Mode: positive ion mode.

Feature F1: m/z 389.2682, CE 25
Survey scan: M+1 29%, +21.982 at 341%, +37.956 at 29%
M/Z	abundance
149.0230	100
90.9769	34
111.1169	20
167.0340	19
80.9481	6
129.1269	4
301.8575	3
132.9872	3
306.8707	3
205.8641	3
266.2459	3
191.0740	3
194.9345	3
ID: The ion is C24H37O4+. Likely class: Benzene and substituted derivatives. Confidence 0.99. RT = 3.7 min.
Chance of each structure for C24H36O4 [M+H]+: 2-O-(2-cyclohexylethyl) 1-O-octyl benzene-1,2-dicarboxylate, CCCCCCCCOC(=O)c1ccccc1C(=O)OCCC1CCCCC1 (0.06) | 2-O-(2-ethylcyclohexyl) 1-O-octyl benzene-1,2-dicarboxylate, CCCCCCCCOC(=O)c1ccccc1C(=O)OC1CCCCC1CC (0.06) | CCCCC(CC)COC(=O)c1ccccc1C(=O)OCCC1CCCCC1 (0.06) | something else (0.82)
Assigned peaks: 167.0340 C8H7O4+ | 149.0230 C8H5O3+ | 111.1169 C8H15+

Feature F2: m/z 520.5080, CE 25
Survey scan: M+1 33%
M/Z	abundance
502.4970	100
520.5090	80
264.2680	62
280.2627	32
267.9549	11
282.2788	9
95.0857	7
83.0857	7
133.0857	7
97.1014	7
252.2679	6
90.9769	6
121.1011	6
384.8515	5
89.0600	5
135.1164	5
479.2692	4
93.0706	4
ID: Fragments are those of a ceramide. Mass fits Cer 18:1;O2/16:0, C34H67NO3, as [M+H-H2O]+. RT = 3.8 min.
Assigned peaks: 520.5090 C34H66NO2+ (precursor) | 502.4970 C34H64NO+ (H2O lost) | 282.2788 C18H36NO+ | 280.2627 C18H34NO+ | 264.2680 C18H34N+ | 252.2679 C17H34N+ | 135.1164 C10H15+ | 121.1011 C9H13+ | 97.1014 C7H13+ | 95.0857 C7H11+ | 93.0706 C7H9+ | 83.0857 C6H11+

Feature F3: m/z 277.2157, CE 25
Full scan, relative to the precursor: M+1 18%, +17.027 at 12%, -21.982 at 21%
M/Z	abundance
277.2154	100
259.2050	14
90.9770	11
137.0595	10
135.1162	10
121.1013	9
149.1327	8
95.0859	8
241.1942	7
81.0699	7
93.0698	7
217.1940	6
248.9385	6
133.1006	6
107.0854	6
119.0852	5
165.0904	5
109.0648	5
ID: The ion is C18H29O2+. Confidence 1.00. RT = 3.9 min.
Assigned peaks: 277.2154 C18H29O2+ (precursor) | 259.2050 C18H27O+ (H2O lost) | 241.1942 C18H25+ (2 H2O lost) | 165.0904 C10H13O2+ | 149.1327 C11H17+ | 137.0595 C8H9O2+ | 135.1162 C10H15+ | 133.1006 C10H13+ | 121.1013 C9H13+ | 119.0852 C9H11+ | 109.0648 C7H9O+ | 107.0854 C8H11+ | 95.0859 C7H11+ | 93.0698 C7H9+ | 81.0699 C6H9+

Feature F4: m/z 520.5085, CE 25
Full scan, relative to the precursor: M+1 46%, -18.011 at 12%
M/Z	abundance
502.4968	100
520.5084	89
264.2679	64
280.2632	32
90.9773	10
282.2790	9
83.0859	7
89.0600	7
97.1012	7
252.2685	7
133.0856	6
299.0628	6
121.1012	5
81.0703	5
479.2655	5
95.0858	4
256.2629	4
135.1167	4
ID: Lipid: Cer 18:1;O2/16:0 (C34H67NO3, [M+H-H2O]+). Double-bond positions are not determined. RT = 3.7 min.
Assigned peaks: 520.5084 C34H66NO2+ (precursor) | 502.4968 C34H64NO+ (H2O lost) | 282.2790 C18H36NO+ | 280.2632 C18H34NO+ | 264.2679 C18H34N+ | 256.2629 C16H34NO+ | 252.2685 C17H34N+ | 135.1167 C10H15+ | 121.1012 C9H13+ | 97.1012 C7H13+ | 95.0858 C7H11+ | 83.0859 C6H11+ | 81.0703 C6H9+

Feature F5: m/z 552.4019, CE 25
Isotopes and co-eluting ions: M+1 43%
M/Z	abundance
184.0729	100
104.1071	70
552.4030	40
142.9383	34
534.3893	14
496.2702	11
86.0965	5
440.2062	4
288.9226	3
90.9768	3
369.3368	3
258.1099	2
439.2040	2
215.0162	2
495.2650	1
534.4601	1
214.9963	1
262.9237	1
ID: [M+H]+ of LPC 20:0, C28H58NO7P (rule-based lipid annotation). RT = 3.9 min.
Assigned peaks: 552.4030 C28H59NO7P+ (precursor) | 184.0729 C5H15NO4P+ | 104.1071 C5H14NO+ | 86.0965 C5H12N+

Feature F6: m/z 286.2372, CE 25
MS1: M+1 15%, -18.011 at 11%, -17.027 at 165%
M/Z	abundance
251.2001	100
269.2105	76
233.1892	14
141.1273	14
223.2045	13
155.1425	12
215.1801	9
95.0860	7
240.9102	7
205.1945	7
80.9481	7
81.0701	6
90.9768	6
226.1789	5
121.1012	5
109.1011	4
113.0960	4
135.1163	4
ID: Likely formula C16H28O3 ([M+NH4]+, ion C16H32NO3+). Confidence 0.84. RT = 3.7 min.
Assigned peaks: 269.2105 C16H29O3+ (NH3 lost) | 251.2001 C16H27O2+ (H2O + NH3 lost) | 233.1892 C16H25O+ (2 H2O + NH3 lost) | 215.1801 C16H23+ (H9NO3 lost) | 205.1945 C15H25+ (CH7NO3 lost) | 155.1425 C10H19O+ | 141.1273 C9H17O+ | 121.1012 C9H13+ | 95.0860 C7H11+ | 81.0701 C6H9+

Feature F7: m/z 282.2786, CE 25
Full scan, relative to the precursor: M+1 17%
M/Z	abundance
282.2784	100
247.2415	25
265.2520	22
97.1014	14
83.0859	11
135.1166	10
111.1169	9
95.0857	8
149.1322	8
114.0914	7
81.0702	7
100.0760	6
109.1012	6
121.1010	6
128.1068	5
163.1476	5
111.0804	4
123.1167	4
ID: The ion is C18H36NO+. Likely class: Fatty Acyls. May be an in-source fragment. Confidence 1.00. RT = 3.8 min.
Assigned peaks: 282.2784 C18H36NO+ (precursor) | 265.2520 C18H33O+ (NH3 lost) | 247.2415 C18H31+ (H2O + NH3 lost) | 149.1322 C11H17+ | 135.1166 C10H15+ | 128.1068 C7H14NO+ | 123.1167 C9H15+ | 121.1010 C9H13+ | 114.0914 C6H12NO+ | 111.1169 C8H15+ | 111.0804 C7H11O+ | 109.1012 C8H13+ | 100.0760 C5H10NO+ | 97.1014 C7H13+ | 95.0857 C7H11+ | 83.0859 C6H11+ | 81.0702 C6H9+

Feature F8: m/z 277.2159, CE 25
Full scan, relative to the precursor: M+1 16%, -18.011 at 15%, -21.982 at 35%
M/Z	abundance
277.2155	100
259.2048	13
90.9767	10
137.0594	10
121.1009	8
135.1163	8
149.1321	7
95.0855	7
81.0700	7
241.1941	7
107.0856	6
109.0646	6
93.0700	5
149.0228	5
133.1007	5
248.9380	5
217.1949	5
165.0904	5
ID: The ion is C18H29O2+. Confidence 1.00. RT = 3.8 min.
Assigned peaks: 277.2155 C18H29O2+ (precursor) | 259.2048 C18H27O+ (H2O lost) | 217.1949 C16H25+ (C2H4O2 lost) | 165.0904 C10H13O2+ | 149.1321 C11H17+ | 137.0594 C8H9O2+ | 135.1163 C10H15+ | 133.1007 C10H13+ | 121.1009 C9H13+ | 109.0646 C7H9O+ | 107.0856 C8H11+ | 95.0855 C7H11+ | 93.0700 C7H9+ | 81.0700 C6H9+

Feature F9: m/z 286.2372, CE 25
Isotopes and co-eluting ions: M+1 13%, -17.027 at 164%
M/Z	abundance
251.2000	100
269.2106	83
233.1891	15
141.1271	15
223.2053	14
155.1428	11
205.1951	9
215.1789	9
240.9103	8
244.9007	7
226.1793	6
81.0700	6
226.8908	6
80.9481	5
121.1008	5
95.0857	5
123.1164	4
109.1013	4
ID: Likely formula C16H28O3 ([M+NH4]+, ion C16H32NO3+). Confidence 0.84. RT = 3.8 min.
Assigned peaks: 269.2106 C16H29O3+ (NH3 lost) | 251.2000 C16H27O2+ (H2O + NH3 lost) | 233.1891 C16H25O+ (2 H2O + NH3 lost) | 226.1793 C13H24NO2+ (C3H8O lost) | 223.2053 C15H27O+ (CH5NO2 lost) | 215.1789 C16H23+ (H9NO3 lost) | 205.1951 C15H25+ (CH7NO3 lost) | 155.1428 C10H19O+ | 141.1271 C9H17O+ | 123.1164 C9H15+ | 121.1008 C9H13+ | 95.0857 C7H11+ | 81.0700 C6H9+

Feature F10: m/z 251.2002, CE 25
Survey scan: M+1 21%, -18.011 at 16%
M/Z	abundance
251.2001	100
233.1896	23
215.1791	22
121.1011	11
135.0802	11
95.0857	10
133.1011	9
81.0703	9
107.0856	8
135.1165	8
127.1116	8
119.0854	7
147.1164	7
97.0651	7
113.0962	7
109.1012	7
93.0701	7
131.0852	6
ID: The ion is C16H27O2+. Confidence 1.00. RT = 3.6 min.
Assigned peaks: 251.2001 C16H27O2+ (precursor) | 233.1896 C16H25O+ (H2O lost) | 215.1791 C16H23+ (2 H2O lost) | 147.1164 C11H15+ | 135.1165 C10H15+ | 135.0802 C9H11O+ | 133.1011 C10H13+ | 131.0852 C10H11+ | 127.1116 C8H15O+ | 121.1011 C9H13+ | 119.0854 C9H11+ | 113.0962 C7H13O+ | 109.1012 C8H13+ | 107.0856 C8H11+ | 97.0651 C6H9O+ | 95.0857 C7H11+ | 93.0701 C7H9+ | 81.0703 C6H9+

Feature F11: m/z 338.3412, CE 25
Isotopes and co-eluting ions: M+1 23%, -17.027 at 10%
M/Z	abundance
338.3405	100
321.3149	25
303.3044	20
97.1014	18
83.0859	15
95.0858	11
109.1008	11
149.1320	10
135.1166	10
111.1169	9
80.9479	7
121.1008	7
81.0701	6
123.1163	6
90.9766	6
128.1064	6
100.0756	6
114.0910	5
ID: Likely formula C22H43NO ([M+H]+, ion C22H44NO+). Likely class: Fatty Acyls. Confidence 0.97. RT = 3.8 min.
Assigned peaks: 338.3405 C22H44NO+ (precursor) | 321.3149 C22H41O+ (NH3 lost) | 303.3044 C22H39+ (H2O + NH3 lost) | 149.1320 C11H17+ | 135.1166 C10H15+ | 128.1064 C7H14NO+ | 123.1163 C9H15+ | 121.1008 C9H13+ | 114.0910 C6H12NO+ | 111.1169 C8H15+ | 109.1008 C8H13+ | 100.0756 C5H10NO+ | 97.1014 C7H13+ | 95.0858 C7H11+ | 83.0859 C6H11+ | 81.0701 C6H9+

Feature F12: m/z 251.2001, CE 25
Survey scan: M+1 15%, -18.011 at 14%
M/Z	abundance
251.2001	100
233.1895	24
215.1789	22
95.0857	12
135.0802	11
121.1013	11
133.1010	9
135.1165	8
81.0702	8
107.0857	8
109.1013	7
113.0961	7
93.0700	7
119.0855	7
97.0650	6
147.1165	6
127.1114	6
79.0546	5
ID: The ion is C16H27O2+. Confidence 1.00. RT = 3.7 min.
Assigned peaks: 251.2001 C16H27O2+ (precursor) | 233.1895 C16H25O+ (H2O lost) | 215.1789 C16H23+ (2 H2O lost) | 147.1165 C11H15+ | 135.1165 C10H15+ | 135.0802 C9H11O+ | 133.1010 C10H13+ | 127.1114 C8H15O+ | 121.1013 C9H13+ | 119.0855 C9H11+ | 113.0961 C7H13O+ | 109.1013 C8H13+ | 107.0857 C8H11+ | 97.0650 C6H9O+ | 95.0857 C7H11+ | 93.0700 C7H9+ | 81.0702 C6H9+ | 79.0546 C6H7+

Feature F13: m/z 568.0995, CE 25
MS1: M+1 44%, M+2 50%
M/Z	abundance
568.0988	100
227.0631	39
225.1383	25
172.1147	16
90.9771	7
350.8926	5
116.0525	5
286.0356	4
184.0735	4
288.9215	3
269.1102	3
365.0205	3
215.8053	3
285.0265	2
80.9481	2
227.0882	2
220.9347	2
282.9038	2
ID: Unassigned. RT = 3.7 min

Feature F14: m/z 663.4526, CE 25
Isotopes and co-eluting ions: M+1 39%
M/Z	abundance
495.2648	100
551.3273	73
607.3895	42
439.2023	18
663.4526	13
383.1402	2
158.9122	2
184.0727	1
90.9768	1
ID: Tris(2,4-di-tert-butylphenyl)phosphate, C42H63O4P, [M+H]+, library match (level 2). SMILES CC(C)(C)c1ccc(OP(=O)(Oc2ccc(C(C)(C)C)cc2C(C)(C)C)Oc2ccc(C(C)(C)C)cc2C(C)(C)C)c(C(C)(C)C)c1. (Organic acids and derivatives / Organic phosphoric acids and derivatives). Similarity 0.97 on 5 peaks. RT = 3.8 min.
Assigned peaks: 663.4526 C42H64O4P+ (precursor) | 607.3895 C38H56O4P+ (C4H8 lost) | 551.3273 C34H48O4P+ | 495.2648 C30H40O4P+ | 439.2023 C26H32O4P+ | 383.1402 C22H24O4P+

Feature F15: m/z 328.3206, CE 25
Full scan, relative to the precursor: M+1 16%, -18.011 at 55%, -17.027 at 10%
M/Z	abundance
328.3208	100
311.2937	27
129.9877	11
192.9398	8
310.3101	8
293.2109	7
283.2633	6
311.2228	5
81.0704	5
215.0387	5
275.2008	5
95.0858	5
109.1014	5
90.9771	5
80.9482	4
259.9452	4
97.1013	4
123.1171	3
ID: The ion is C20H42NO2+. Confidence 0.94. RT = 3.7 min.
Assigned peaks: 328.3208 C20H42NO2+ (precursor) | 311.2937 C20H39O2+ (NH3 lost) | 310.3101 C20H40NO+ (H2O lost) | 283.2633 C18H35O2+ (C2H7N lost) | 123.1171 C9H15+ | 109.1014 C8H13+ | 97.1013 C7H13+ | 95.0858 C7H11+ | 81.0704 C6H9+

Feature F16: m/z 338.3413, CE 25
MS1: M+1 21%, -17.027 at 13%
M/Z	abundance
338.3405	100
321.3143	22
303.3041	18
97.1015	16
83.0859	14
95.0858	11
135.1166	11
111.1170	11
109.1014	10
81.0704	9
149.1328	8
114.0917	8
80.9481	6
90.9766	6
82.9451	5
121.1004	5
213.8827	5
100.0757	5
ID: Likely formula C22H43NO ([M+H]+, ion C22H44NO+). Likely class: Fatty Acyls. Confidence 0.96. RT = 3.6 min.
Assigned peaks: 338.3405 C22H44NO+ (precursor) | 321.3143 C22H41O+ (NH3 lost) | 303.3041 C22H39+ (H2O + NH3 lost) | 149.1328 C11H17+ | 135.1166 C10H15+ | 121.1004 C9H13+ | 114.0917 C6H12NO+ | 111.1170 C8H15+ | 109.1014 C8H13+ | 100.0757 C5H10NO+ | 97.1015 C7H13+ | 95.0858 C7H11+ | 83.0859 C6H11+ | 81.0704 C6H9+

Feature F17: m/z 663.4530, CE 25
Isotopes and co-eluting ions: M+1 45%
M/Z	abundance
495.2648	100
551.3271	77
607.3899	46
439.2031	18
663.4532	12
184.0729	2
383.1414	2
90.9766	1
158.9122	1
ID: Putatively Tris(2,4-di-tert-butylphenyl)phosphate (C42H63O4P, [M+H]+): CC(C)(C)c1ccc(OP(=O)(Oc2ccc(C(C)(C)C)cc2C(C)(C)C)Oc2ccc(C(C)(C)C)cc2C(C)(C)C)c(C(C)(C)C)c1 No standard was run, so an isomer is possible. Belongs to Organic acids and derivatives > Organic phosphoric acids and derivatives. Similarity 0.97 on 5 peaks. RT = 3.7 min.
Assigned peaks: 663.4532 C42H64O4P+ (precursor) | 607.3899 C38H56O4P+ (C4H8 lost) | 551.3271 C34H48O4P+ | 495.2648 C30H40O4P+ | 439.2031 C26H32O4P+ | 383.1414 C22H24O4P+

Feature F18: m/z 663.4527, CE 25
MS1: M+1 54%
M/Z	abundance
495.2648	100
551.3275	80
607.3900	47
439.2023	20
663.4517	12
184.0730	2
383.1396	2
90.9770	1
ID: Tris(2,4-di-tert-butylphenyl)phosphate, C42H63O4P, [M+H]+, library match (level 2). SMILES CC(C)(C)c1ccc(OP(=O)(Oc2ccc(C(C)(C)C)cc2C(C)(C)C)Oc2ccc(C(C)(C)C)cc2C(C)(C)C)c(C(C)(C)C)c1. (Organic acids and derivatives / Organic phosphoric acids and derivatives). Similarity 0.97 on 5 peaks. RT = 3.6 min.
Assigned peaks: 663.4517 C42H64O4P+ (precursor) | 607.3900 C38H56O4P+ (C4H8 lost) | 551.3275 C34H48O4P+ | 495.2648 C30H40O4P+ | 439.2023 C26H32O4P+ | 383.1396 C22H24O4P+

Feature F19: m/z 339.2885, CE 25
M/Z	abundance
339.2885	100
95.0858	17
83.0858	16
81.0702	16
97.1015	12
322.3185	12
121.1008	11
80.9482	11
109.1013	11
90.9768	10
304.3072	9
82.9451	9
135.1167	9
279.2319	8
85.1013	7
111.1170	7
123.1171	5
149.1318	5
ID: The ion is C21H39O3+. Likely class: Glycerolipids. Confidence 1.00. RT = 3.7 min.
Assigned peaks: 339.2885 C21H39O3+ (precursor) | 279.2319 C18H31O2+ (C3H8O lost) | 149.1318 C11H17+ | 135.1167 C10H15+ | 123.1171 C9H15+ | 121.1008 C9H13+ | 111.1170 C8H15+ | 109.1013 C8H13+ | 97.1015 C7H13+ | 95.0858 C7H11+ | 85.1013 C6H13+ | 83.0858 C6H11+ | 81.0702 C6H9+

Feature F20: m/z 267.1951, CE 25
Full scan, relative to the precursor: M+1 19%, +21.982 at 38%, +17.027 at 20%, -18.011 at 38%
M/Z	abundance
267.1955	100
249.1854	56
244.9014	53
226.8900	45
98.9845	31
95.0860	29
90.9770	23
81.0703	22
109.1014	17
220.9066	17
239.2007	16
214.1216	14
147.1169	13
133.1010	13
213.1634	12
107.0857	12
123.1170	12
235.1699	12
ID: The ion is C16H27O3+. Confidence 0.94. RT = 3.8 min.
Assigned peaks: 267.1955 C16H27O3+ (precursor) | 249.1854 C16H25O2+ (H2O lost) | 239.2007 C15H27O2+ (CO lost) | 235.1699 C15H23O2+ (CH4O lost) | 213.1634 C16H21+ (3 H2O lost) | 147.1169 C11H15+ | 133.1010 C10H13+ | 123.1170 C9H15+ | 109.1014 C8H13+ | 107.0857 C8H11+ | 95.0860 C7H11+ | 81.0703 C6H9+

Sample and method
Organism: Homo sapiens
Acquired on: ABI Sciex 6600 TripleTOF
Study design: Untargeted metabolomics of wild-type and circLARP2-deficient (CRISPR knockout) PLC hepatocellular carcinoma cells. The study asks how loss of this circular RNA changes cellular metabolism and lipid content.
Material: Cultured cells
Genotype: circLARP2 knockout
Strain: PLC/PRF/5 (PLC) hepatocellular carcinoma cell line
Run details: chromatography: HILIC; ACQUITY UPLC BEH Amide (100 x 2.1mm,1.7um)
Project: A Mammalian Conserved Circular RNA CircLARP2 Regulates Hepatocellular Carcinoma Metastasis and Lipid Metabolism (Part 1)
Repository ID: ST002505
